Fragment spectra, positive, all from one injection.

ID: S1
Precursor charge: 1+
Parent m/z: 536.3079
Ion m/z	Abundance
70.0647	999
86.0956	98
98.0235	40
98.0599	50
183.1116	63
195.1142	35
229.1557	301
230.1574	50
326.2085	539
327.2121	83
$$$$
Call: Assigned ions: 326.2085 C16H28N3O4+, 229.1557 C11H21N2O3+, 86.0956 C5H12N+, 70.0647 C4H8N+. Likely formula C26H41N5O7 ([M+H]+, ion C26H42N5O7+). Confidence 0.98. It comes off at 10.1 min.
Chance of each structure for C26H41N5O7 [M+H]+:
CC(C)CC(NC(=O)C1CCCN1C(=O)C1CCCN1C(=O)C(NC(=O)C1CCC(=O)N1)C(C)C)C(=O)O (in silico) 0.08
CCC(C)C(NC(=O)C1CCCN1C(=O)C1CCCN1C(=O)C(NC(=O)C1CCC(=O)N1)C(C)C)C(=O)O (in silico) 0.05
other 0.87

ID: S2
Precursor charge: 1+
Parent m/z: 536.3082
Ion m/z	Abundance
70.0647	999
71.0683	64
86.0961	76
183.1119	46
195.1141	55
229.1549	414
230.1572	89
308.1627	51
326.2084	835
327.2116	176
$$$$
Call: Assigned ions: 326.2084 C16H28N3O4+, 70.0647 C4H8N+. Likely formula C26H41N5O7 ([M+H]+, ion C26H42N5O7+). Class: Polypeptides. Confidence 0.98. It comes off at 10.1 min.
Chance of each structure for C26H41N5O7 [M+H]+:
CC(C)CC(NC(=O)C1CCCN1C(=O)C1CCCN1C(=O)C(NC(=O)C1CCC(=O)N1)C(C)C)C(=O)O (in silico) 0.08
CCC(C)C(NC(=O)C1CCCN1C(=O)C1CCCN1C(=O)C(NC(=O)C1CCC(=O)N1)C(C)C)C(=O)O (in silico) 0.05
other 0.87

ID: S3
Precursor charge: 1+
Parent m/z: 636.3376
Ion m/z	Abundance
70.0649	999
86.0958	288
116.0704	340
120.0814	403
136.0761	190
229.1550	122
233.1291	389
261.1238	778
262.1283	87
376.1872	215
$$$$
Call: Main product ions: 261.1238 C14H17N2O3+, 70.0649 C4H8N+. Likely formula C34H45N5O7 ([M+H]+, ion C34H46N5O7+). Confidence 0.97. It comes off at 10.1 min.
Chance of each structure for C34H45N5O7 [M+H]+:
CCC(C)C(NC(=O)C(N)Cc1ccccc1)C(=O)N1CCCC1C(=O)NC(Cc1ccc(O)cc1)C(=O)N1CCCC1C(=O)O (in silico) 0.07
CC(C)CC(NC(=O)C(N)Cc1ccccc1)C(=O)N1CCCC1C(=O)NC(Cc1ccc(O)cc1)C(=O)N1CCCC1C(=O)O (in silico) 0.03
other 0.90

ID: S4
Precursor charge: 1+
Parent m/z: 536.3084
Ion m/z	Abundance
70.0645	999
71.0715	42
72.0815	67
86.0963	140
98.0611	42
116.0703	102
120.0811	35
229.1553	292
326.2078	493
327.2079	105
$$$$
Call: Peaks explained: 326.2078 C16H28N3O4+, 70.0645 C4H8N+. Likely formula C26H41N5O7 ([M+H]+, ion C26H42N5O7+). Class: Polypeptides. Confidence 0.94. It comes off at 10.2 min.
Chance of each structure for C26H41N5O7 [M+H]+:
CC(C)CC(NC(=O)C1CCCN1C(=O)C1CCCN1C(=O)C(NC(=O)C1CCC(=O)N1)C(C)C)C(=O)O (in silico) 0.08
CCC(C)C(NC(=O)C1CCCN1C(=O)C1CCCN1C(=O)C(NC(=O)C1CCC(=O)N1)C(C)C)C(=O)O (in silico) 0.05
other 0.87

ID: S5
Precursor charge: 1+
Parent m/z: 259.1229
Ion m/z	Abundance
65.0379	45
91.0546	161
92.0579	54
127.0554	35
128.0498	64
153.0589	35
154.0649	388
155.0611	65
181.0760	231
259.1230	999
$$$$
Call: Fragments: 181.0760 C12H9N2+, 154.0649 C11H8N+. Likely formula C18H14N2 ([M+H]+, ion C18H15N2+). Confidence 0.94. It comes off at 10.2 min.
Chance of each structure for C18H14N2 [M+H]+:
1-benzyl-9H-pyrido[3,4-b]indole, c1ccc(Cc2nccc3c2[nH]c2ccccc23)cc1 0.25
Marinoquinoline C, c1ccc(Cc2nc3ccccc3c3cc[nH]c23)cc1 0.08
other 0.67

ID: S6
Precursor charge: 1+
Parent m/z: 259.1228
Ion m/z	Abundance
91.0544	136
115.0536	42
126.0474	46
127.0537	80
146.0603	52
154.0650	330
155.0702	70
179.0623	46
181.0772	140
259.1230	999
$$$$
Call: Likely formula C18H14N2 ([M+H]+, ion C18H15N2+). Confidence 0.90. It comes off at 10.2 min.
Chance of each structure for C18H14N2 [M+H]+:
1-benzyl-9H-pyrido[3,4-b]indole, c1ccc(Cc2nccc3c2[nH]c2ccccc23)cc1 0.24
Marinoquinoline C, c1ccc(Cc2nc3ccccc3c3cc[nH]c23)cc1 0.08
other 0.68

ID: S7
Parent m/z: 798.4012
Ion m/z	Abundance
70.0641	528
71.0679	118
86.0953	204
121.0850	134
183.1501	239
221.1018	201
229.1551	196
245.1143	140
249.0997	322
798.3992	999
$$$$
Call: Unassigned. It comes off at 10.2 min.

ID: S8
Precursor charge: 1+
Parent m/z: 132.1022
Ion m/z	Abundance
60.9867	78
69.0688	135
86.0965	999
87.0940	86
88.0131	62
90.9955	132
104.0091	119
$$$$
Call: Likely formula C6H13NO2 ([M+H]+, ion C6H14NO2+). Class: Carboxylic acids and derivatives. Confidence 0.99. It comes off at 10.3 min.
Chance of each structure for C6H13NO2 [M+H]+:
Leucine, CC(C)CC(N)C(=O)O 0.37
Isoleucine, CCC(C)C(N)C(=O)O 0.09
Norleucine, CCCCC(N)C(=O)O 0.08
other 0.46

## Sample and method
Organism: Pseudomonas aeruginosa
Instrument: timsTOF Pro
This injection: time: grown to OD600 about 2; method: reversed-phase C18 LC-MS, ESI positive, timsTOF Pro; medium: LB medium; extract: methanol; material: bacterial cell pellet; strain: isolate Psae1439
Title: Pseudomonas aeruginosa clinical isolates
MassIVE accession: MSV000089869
